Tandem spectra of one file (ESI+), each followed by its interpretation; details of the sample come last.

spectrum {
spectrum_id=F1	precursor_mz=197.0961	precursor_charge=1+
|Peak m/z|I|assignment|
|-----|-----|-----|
|197.0961|999|C14H13O+ precursor|
|182.0726|106|C13H10O+•|
|179.0855|465|C14H11+ loss of H2O|
|169.1012|795|C13H13+ loss of CO|
|167.0856|561|C13H11+ loss of CH2O|
|155.0854|84|C12H11+ loss of C2H2O|
|154.0777|377|C12H10+•|
|153.0698|71|C12H9+ loss of C2H4O|
|143.0855|197|C11H11+ loss of C3H2O|
|141.0698|168|C11H9+ loss of C3H4O|
}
Composition C14H13O+; not identified further. Elutes at 7.3 min.

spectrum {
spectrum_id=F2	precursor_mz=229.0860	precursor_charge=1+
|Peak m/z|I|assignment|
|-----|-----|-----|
|229.0860|762|C14H13O3+ precursor|
|214.0624|65||
|201.0543|76|C12H9O3+ loss of C2H4|
|189.0545|792|C11H9O3+ loss of C3H4|
|187.0742|62||
|187.0389|772|C11H7O3+ loss of C3H6|
|175.0389|399|C10H7O3+ loss of C4H6|
|173.0597|197|C11H9O2+ loss of C3H4O|
|159.0440|999|C10H7O2+ loss of C4H6O|
|131.0491|336|C9H7O+ loss of C5H6O2|
}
Level 3: related to the [M+H-H2O]+ ion of Micromarin F, COc1ccc2ccc(=O)oc2c1CC=C(C)CO, with -CH2 (-14.0157 Da). That gives C14H13O3+. The formula is firmer than the structure. Elutes at 6.6 min.

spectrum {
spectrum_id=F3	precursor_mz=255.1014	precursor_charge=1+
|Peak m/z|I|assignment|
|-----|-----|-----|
|255.1015|999|C16H15O3+ precursor|
|213.0551|123|C13H9O3+ loss of C3H6|
|199.0388|412|C12H7O3+ loss of C4H8|
|187.0384|35|C11H7O3+ loss of C5H8|
|175.0390|562|C10H7O3+ loss of C6H8|
|163.0389|322|C9H7O3+ loss of C7H8|
|159.0446|56|C10H7O2+ loss of C6H8O|
|156.8811|38||
|93.0700|239|C7H9+|
|91.0541|52|C7H7+|
}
Composition C16H15O3+; not identified further. Likely class: Coumarins and derivatives. Elutes at 7.5 min.

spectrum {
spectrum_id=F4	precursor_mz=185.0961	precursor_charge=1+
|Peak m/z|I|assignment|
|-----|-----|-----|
|185.0961|772|C13H13O+ precursor|
|170.0726|108|C12H10O+•|
|167.0855|237|C13H11+ loss of H2O|
|157.1013|757|C12H13+ loss of CO|
|155.0855|170|C12H11+ loss of CH2O|
|143.0855|157|C11H11+ loss of C2H2O|
|142.0778|999|C11H10+•|
|141.0699|146|C11H9+ loss of C2H4O|
|131.0856|564|C10H11+ loss of C3H2O|
|129.0699|304|C10H9+ loss of C3H4O|
}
Composition C13H13O+; not identified further. Elutes at 7.3 min.

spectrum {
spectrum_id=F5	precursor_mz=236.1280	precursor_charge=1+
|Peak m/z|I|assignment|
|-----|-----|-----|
|204.1018|765|C12H14NO2+ loss of CH4O|
|191.0462|188||
|176.1069|999|C11H14NO+ loss of C2H4O2|
|148.0758|227|C9H10NO+ loss of C4H8O2|
|143.0702|396|C7H11O3+ loss of C6H7N|
|120.0443|670|C7H6NO+|
|115.0753|618|C6H11O2+|
|85.0648|147|C5H9O+|
|57.0704|406|C4H9+|
|55.0548|133|C4H7+|
}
C13H18NO3+; most likely C13H17NO3 as [M+H]+. No structure assigned. Elutes at 6.6 min.
Chance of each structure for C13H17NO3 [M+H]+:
- methyl 6-anilino-6-oxohexanoate, COC(=O)CCCCC(=O)Nc1ccccc1 (25%)
- 7-anilino-7-oxoheptanoic acid, O=C(O)CCCCCC(=O)Nc1ccccc1 (3%)
- COC(=O)C(C)CCC(=O)Nc1ccccc1 (in silico) (3%)
- not listed (69%)

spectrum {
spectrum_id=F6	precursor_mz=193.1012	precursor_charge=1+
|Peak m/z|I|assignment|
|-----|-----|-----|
|193.1012|999|C15H13+ precursor|
|178.0776|206|C14H10+•|
|176.0227|52||
|165.0698|23|C13H9+ loss of C2H4|
|115.0542|573|C9H7+ loss of C6H6|
|91.0544|68|C7H7+|
|84.9596|69||
}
Composition C15H13+; not identified further. Elutes at 7.9 min.

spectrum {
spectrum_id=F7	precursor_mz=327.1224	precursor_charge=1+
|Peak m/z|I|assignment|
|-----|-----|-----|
|175.0390|55|C10H7O3+|
|163.0389|999|C9H7O3+ (*Oc1ccc2ccc(=O)oc2c1)|
|147.0804|143|C10H11O+|
|119.0855|157|C9H11+|
|109.1011|124|C8H13+|
|97.0283|62|C5H5O2+ (*C1C=C(C)C(=O)O1)|
|93.0699|41|C7H9+|
|91.0542|196|C7H7+|
}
C19H18O5, seen as [M+H]+. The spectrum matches 7-[(E)-3-methyl-4-(4-methyl-5-oxo-2H-furan-2-yl)but-2-enoxy]chromen-2-one, CC(=CCOc1ccc2ccc(=O)oc2c1)CC1C=C(C)C(=O)O1 (MSI level 2). Elutes at 7.5 min.

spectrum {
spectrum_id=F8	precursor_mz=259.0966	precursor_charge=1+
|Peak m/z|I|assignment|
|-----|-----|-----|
|259.0965|999|C15H15O4+ precursor|
|244.0730|132|C14H12O4+•|
|213.0909|195|C14H13O2+ loss of CH2O2|
|185.0960|210|C13H13O+ loss of C2H2O3|
|169.1012|396|C13H13+ loss of C2H2O4|
|167.0855|215|C13H11+ loss of C2H4O4|
|163.0390|123|C9H7O3+ loss of C6H8O|
|157.1012|164|C12H13+|
|154.0777|155|C12H10+•|
|143.0855|129|C11H11+|
}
Composition C15H15O4+; not identified further. Elutes at 7.3 min.

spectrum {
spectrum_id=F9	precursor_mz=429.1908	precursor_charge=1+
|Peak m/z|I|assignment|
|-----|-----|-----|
|411.1798|256|C24H27O6+ loss of H2O|
|380.1619|308|C23H24O5+•|
|365.1386|222|C22H21O5+ loss of C2H8O2|
|358.1408|535|C20H22O6+•|
|343.1174|240|C19H19O6+ loss of C5H10O|
|231.1014|614|C14H15O3+|
|219.1012|155|C13H15O3+|
|202.0984|158|C13H14O2+•|
|181.0858|999|C10H13O3+|
|166.0623|319|C9H10O3+•|
}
Composition C24H29O7+; not identified further. Elutes at 7.7 min.

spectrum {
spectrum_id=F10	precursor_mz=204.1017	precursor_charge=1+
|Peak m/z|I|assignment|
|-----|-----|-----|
|204.1018|142|C12H14NO2+ precursor|
|180.9839|47||
|176.1069|729|C11H14NO+ loss of CO|
|158.0964|111|C11H12N+ loss of CH2O2|
|148.0756|213|C9H10NO+ loss of C3H4O|
|130.0650|72|C9H8N+ loss of C3H6O2|
|120.0443|999|C7H6NO+ loss of C5H8O|
|84.9598|79||
}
Composition C12H14NO2+; not identified further. May be an in-source fragment. Co-elutes with F5, which gives this ion as a fragment: possibly formed in the source. Elutes at 6.6 min.

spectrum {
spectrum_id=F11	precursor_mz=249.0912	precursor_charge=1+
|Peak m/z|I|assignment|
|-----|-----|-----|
|249.0907|204|C17H13O2+ precursor|
|221.0962|346|C16H13O+ loss of CO|
|205.1012|731|C16H13+ loss of CO2|
|204.0934|257|C16H12+•|
|203.0854|999|C16H11+ loss of CH2O2|
|193.1012|403|C15H13+ loss of C2O2|
|190.0777|227|C15H10+•|
|115.0542|623|C9H7+|
|105.0335|409|C7H5O+|
|91.0542|254|C7H7+|
}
Composition C17H13O2+; not identified further. Elutes at 7.9 min.

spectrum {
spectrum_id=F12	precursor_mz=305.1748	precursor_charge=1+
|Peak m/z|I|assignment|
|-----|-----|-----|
|305.1749|770|C18H25O4+ precursor|
|297.0791|50||
|287.1646|260|C18H23O3+ loss of H2O|
|279.0693|73||
|261.1483|133|C16H21O3+ loss of C2H4O|
|251.1275|76|C14H19O4+ loss of C4H6|
|245.1184|44||
|233.1171|999|C14H17O3+ loss of C4H8O|
|203.1064|84|C13H15O2+|
|56.9652|82||
}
Composition C18H25O4+; not identified further. Elutes at 7.9 min.

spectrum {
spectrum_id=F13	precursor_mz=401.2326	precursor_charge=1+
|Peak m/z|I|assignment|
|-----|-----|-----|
|401.2318|249|C24H33O5+ precursor|
|365.2096|60||
|203.1795|255|C15H23+|
|163.0391|999|C9H7O3+ (*Oc1ccc2ccc(=O)oc2c1)|
|161.1329|53|C12H17+|
|147.1167|148|C11H15+|
|135.1168|58|C10H15+|
|133.1011|66|C10H13+|
|119.0858|56|C9H11+|
|109.1013|47|C8H13+|
}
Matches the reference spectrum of 7-[(2,6-dihydroxy-2,5,5,8a-tetramethyl-3,4,4a,6,7,8-hexahydro-1H-naphthalen-1-yl)methoxy]chromen-2-one. Formula C24H32O5, ion [M+H]+, structure CC1(O)CCC2C(C)(C)C(O)CCC2(C)C1COc1ccc2ccc(=O)oc2c1. Elutes at 7.0 min.

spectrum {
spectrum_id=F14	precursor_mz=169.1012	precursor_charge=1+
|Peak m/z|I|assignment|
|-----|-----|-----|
|169.1012|999|C13H13+ precursor|
|167.0856|35||
|154.0777|600|C12H10+•|
|153.0698|80|C12H9+ loss of CH4|
|141.0698|240|C11H9+ loss of C2H4|
|129.0698|52|C10H9+ loss of C3H4|
|128.0621|26||
|115.0541|33|C9H7+ loss of C4H6|
}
Composition C13H13+; not identified further. Possibly an in-source product of F8. Elutes at 7.3 min.

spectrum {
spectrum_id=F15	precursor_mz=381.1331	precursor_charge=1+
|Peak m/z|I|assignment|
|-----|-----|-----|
|381.1332|999|C22H21O6+ precursor|
|353.1381|236|C21H21O5+ loss of CO|
|336.1357|87|C21H20O4+•|
|325.1432|607|C20H21O4+ loss of C2O2|
|321.1116|105|C20H17O4+ loss of C2H4O2|
|283.0957|51|C17H15O4+ loss of C5H6O2|
|203.0705|160|C12H11O3+|
|193.0488|210|C10H9O4+|
|185.0596|57|C12H9O2+|
|153.0542|188|C8H9O3+|
}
Composition C22H21O6+; not identified further. Elutes at 6.6 min.

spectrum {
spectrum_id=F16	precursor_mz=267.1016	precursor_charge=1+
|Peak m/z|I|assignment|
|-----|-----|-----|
|249.0912|271|C17H13O2+ loss of H2O|
|221.0962|866|C16H13O+ loss of CH2O2|
|205.1012|857|C16H13+ loss of CH2O3|
|204.0939|286|C16H12+•|
|203.0854|999|C16H11+ loss of CH2O2 + H2O|
|193.1011|631|C15H13+ loss of C2H2O3|
|190.0777|215|C15H10+•|
|115.0543|629|C9H7+|
|105.0335|427|C7H5O+|
|91.0542|298|C7H7+|
}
Composition C17H15O3+; not identified further. Elutes at 7.8 min.

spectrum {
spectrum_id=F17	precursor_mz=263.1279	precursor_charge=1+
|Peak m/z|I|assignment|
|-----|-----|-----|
|263.1277|810|C15H19O4+ precursor|
|245.1173|999|C15H17O3+ loss of H2O|
|227.1074|79|C15H15O2+ loss of 2 H2O|
|205.0497|156|C11H9O4+ loss of C4H10|
|203.0701|71|C12H11O3+ loss of C3H8O|
|202.0625|51||
|189.0549|132|C11H9O3+ loss of C4H10O|
|187.0756|44|C12H11O2+ loss of C3H8O2|
|161.0600|110|C10H9O2+|
|149.0593|93|C9H9O2+|
}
Composition C15H19O4+; not identified further. Elutes at 7.4 min.

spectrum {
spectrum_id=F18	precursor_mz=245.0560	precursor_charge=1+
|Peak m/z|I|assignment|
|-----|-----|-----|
|245.0557|999|C12H9N2O4+ precursor|
|217.0612|17|C11H9N2O3+ loss of CO|
|189.0658|9|C10H9N2O2+ loss of C2O2|
|178.0499|117|C9H8NO3+ loss of C3HNO|
|160.0396|23|C9H6NO2+ loss of C3H3NO2|
|150.0548|35||
|132.0444|191|C8H6NO+|
}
Composition C12H9N2O4+; not identified further. Elutes at 7.0 min.

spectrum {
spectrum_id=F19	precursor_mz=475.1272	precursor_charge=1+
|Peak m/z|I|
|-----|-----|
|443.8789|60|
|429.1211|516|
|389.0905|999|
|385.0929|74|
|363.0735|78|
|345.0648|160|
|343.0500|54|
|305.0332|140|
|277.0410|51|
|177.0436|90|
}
No annotation. Elutes at 6.6 min.

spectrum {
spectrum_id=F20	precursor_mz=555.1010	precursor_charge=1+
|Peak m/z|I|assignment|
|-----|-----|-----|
|555.1006|999|C27H20N2NaO10+ precursor|
|311.0526|260|C15H12NaO6+|
|289.0709|380|C15H13O6+|
|284.0916|70|C16H14NO4+|
|271.0601|715|C15H11O5+|
|267.0378|415|C12H8N2NaO4+|
|245.0550|172|C12H9N2O4+|
|217.0612|55|C11H9N2O3+|
|178.0502|114|C9H8NO3+|
|173.0710|111|C10H9N2O+|
}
C27H20N2NaO10+; most likely C27H20N2O10 as [M+Na]+. No structure assigned. Likely class: Benzene and substituted derivatives. Elutes at 6.9 min.
Chance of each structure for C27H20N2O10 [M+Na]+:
- Dethiosecoemestrin, COc1ccc(C(=O)OC2C=COC=C3C=C4C(=O)N(C)C(=O)C(=O)N4C32)cc1Oc1cc(C=O)ccc1O (22%)
- COc1ccc(C=O)cc1Oc1cc(C(=O)OC2C=COC=C3C=C4C(=O)N(C)C(=O)C(=O)N4C32)ccc1O (in silico) (5%)
- not listed (73%)

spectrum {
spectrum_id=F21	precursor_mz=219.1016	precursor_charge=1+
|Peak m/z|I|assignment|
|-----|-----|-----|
|219.1016|558|C13H15O3+ precursor|
|204.0780|568|C12H12O3+•|
|189.0907|82|C12H13O2+ loss of CH2O|
|189.0547|172|C11H9O3+ loss of C2H6|
|188.0831|999|C12H12O2+•|
|173.0596|77|C11H9O2+ loss of C2H6O|
|159.0804|93|C11H11O+ loss of C2H4O2|
|145.0647|251|C10H9O+ loss of C3H6O2|
}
Composition C13H15O3+; not identified further. Likely class: Naphthalenes. Elutes at 7.7 min.

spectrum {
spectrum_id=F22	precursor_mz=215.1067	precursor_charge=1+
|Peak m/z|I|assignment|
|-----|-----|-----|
|215.1067|305|C14H15O2+ precursor|
|197.0959|139|C14H13O+ loss of H2O|
|179.0854|41|C14H11+ loss of 2 H2O|
|171.1167|59|C13H15+ loss of CO2|
|169.1011|999|C13H13+ loss of CH2O2|
|154.0776|167|C12H10+•|
|143.0855|167|C11H11+ loss of C3H4O2|
|141.0697|86|C11H9+ loss of C3H6O2|
|129.0698|108|C10H9+ loss of C4H6O2|
}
Composition C14H15O2+; not identified further. Elutes at 7.3 min.

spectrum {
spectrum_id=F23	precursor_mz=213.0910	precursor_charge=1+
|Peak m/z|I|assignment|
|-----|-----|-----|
|213.0905|668|C14H13O2+ precursor|
|195.0803|145|C14H11O+ loss of H2O|
|185.0961|481|C13H13O+ loss of CO|
|167.0856|999|C13H11+ loss of CH2O2|
|157.1012|221|C12H13+ loss of C2O2|
|154.0777|111|C12H10+•|
|152.0621|109|C12H8+•|
|142.0777|230|C11H10+•|
|141.0698|101|C11H9+ loss of C3H4O2|
|129.0698|150|C10H9+ loss of C4H4O2|
}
Composition C14H13O2+; not identified further. Elutes at 7.3 min.

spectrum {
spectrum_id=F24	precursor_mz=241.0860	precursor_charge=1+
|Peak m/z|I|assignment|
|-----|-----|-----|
|241.0860|999|C15H13O3+ precursor|
|213.0911|426|C14H13O2+ loss of CO|
|195.0804|260|C14H11O+ loss of CH2O2|
|185.0961|341|C13H13O+ loss of C2O2|
|169.1012|253|C13H13+ loss of C2O3|
|167.0856|311|C13H11+ loss of C2H2O3|
|157.1013|177|C12H13+ loss of C3O3|
|154.0777|149|C12H10+•|
|142.0778|122|C11H10+•|
|141.0697|121|C11H9+|
}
Composition C15H13O3+; not identified further. Elutes at 7.3 min.

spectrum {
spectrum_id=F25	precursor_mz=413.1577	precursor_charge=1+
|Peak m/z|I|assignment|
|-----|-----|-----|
|413.1570|999|C21H26NaO7+ precursor|
|323.9265|20||
|311.0890|123|C16H16NaO5+|
|227.0315|263|C11H8NaO4+|
|189.0542|41|C11H9O3+|
|72.9903|16|H2NaO3+|
|61.9880|17||
}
C21H26NaO7+; most likely C21H26O7 as [M+Na]+. No structure assigned. Likely class: Coumarins and derivatives. Elutes at 6.7 min.
Chance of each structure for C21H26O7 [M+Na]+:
- C=C(COC(=O)CC(C)C)C(O)C(OC)c1c(OC)ccc2ccc(=O)oc12 (14%)
- not listed (86%)

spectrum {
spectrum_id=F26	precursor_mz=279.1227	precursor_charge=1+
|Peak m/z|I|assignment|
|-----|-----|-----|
|231.1015|406|C14H15O3+ loss of CH4O2|
|219.1015|999|C13H15O3+ loss of C2H4O2|
|204.0780|715|C12H12O3+•|
|189.0907|48|C12H13O2+ loss of C3H6O3|
|189.0540|57|C11H9O3+ loss of C4H10O2|
|188.0829|397|C12H12O2+•|
|159.0804|44|C11H11O+|
|145.0644|63|C10H9O+|
}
Composition C15H19O5+; not identified further. Elutes at 7.6 min.

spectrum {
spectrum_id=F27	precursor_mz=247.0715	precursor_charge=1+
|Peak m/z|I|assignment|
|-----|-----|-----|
|247.0714|999|C12H11N2O4+ precursor|
|230.0687|187|C12H10N2O3+•|
|219.0766|127|C11H11N2O3+ loss of CO|
|201.0658|209|C11H9N2O2+ loss of CH2O2|
|194.0449|84|C9H8NO4+ loss of C3H3N|
|190.0498|288|C10H8NO3+ loss of C2H3NO|
|162.0550|163|C9H8NO2+ loss of C3H3NO2|
|148.0392|132|C8H6NO2+ loss of C4H5NO2|
|146.0601|92|C9H8NO+|
|132.0444|87|C8H6NO+|
}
C12H11N2O4+; most likely C12H10N2O4 as [M+H]+. No structure assigned. Elutes at 7.4 min.

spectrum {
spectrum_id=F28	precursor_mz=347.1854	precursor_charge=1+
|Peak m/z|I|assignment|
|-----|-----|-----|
|347.1853|999|C20H27O5+ precursor|
|305.1388|342|C17H21O5+ loss of C3H6|
|291.1223|258|C16H19O5+ loss of C4H8|
|273.1123|148|C16H17O4+ loss of C4H10O|
|259.0967|199|C15H15O4+ loss of C5H12O|
|255.1016|56||
|252.7698|20||
|241.0857|140||
|223.0759|20||
|215.2437|20||
}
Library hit: Swietenocoumarin I; C20H26O5; [M+H]+; C=CC(C)(C)c1cc2cc(CC(O)C(C)(C)O)c(OC)cc2oc1=O. Class: Phenylpropanoids and polyketides > Coumarins and derivatives. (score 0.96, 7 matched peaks). Elutes at 7.9 min.

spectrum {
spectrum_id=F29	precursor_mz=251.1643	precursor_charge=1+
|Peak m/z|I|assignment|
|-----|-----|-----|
|251.1633|712|C15H23O3+ precursor|
|233.1538|275|C15H21O2+ loss of H2O|
|205.1590|383|C14H21O+ loss of CH2O2|
|187.1474|461|C14H19+ loss of CH2O2 + H2O|
|177.1271|408|C12H17O+ loss of C3H6O2|
|159.1168|999|C12H15+ loss of C3H8O3|
|145.1012|227|C11H13+|
|135.1169|189|C10H15+|
|107.0856|212|C8H11+|
|95.0854|262|C7H11+|
}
C15H23O3+; most likely C15H22O3 as [M+H]+. No structure assigned. Likely class: Prenol lipids. Elutes at 6.9 min.

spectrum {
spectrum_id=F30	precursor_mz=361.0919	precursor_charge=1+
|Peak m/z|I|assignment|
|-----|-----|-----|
|319.0811|110|C16H15O7+ loss of C2H2O|
|301.0706|209|C16H13O6+ loss of C2H4O2|
|273.0758|720|C15H13O5+ loss of C3H4O3|
|259.0865|214||
|245.0807|464|C14H13O4+|
|191.0601|163||
|190.0576|173||
|189.0554|161||
|167.0339|999|C8H7O4+|
|163.0389|334|C9H7O3+|
}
Tentative: 3-O-acetylpadmatin (C18H16O8, [M+H]+), COc1cc(O)c2c(c1)OC(c1ccc(O)c(O)c1)C(OC(C)=O)C2=O, or a close isomer. Elutes at 6.6 min.

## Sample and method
MS platform: Q Exactive
Preparation in this study: Natural product library plates analysed by LC-MS/MS, Q Exactive, positive ionisation mode.
Study design: A library of natural product samples arranged in multi-well plates was profiled by LC-MS/MS in positive mode on a Q Exactive for GNPS spectral library building. No treatment comparison is designed.
Method: Q Exactive, positive mode
Material: natural product library plate
Dataset: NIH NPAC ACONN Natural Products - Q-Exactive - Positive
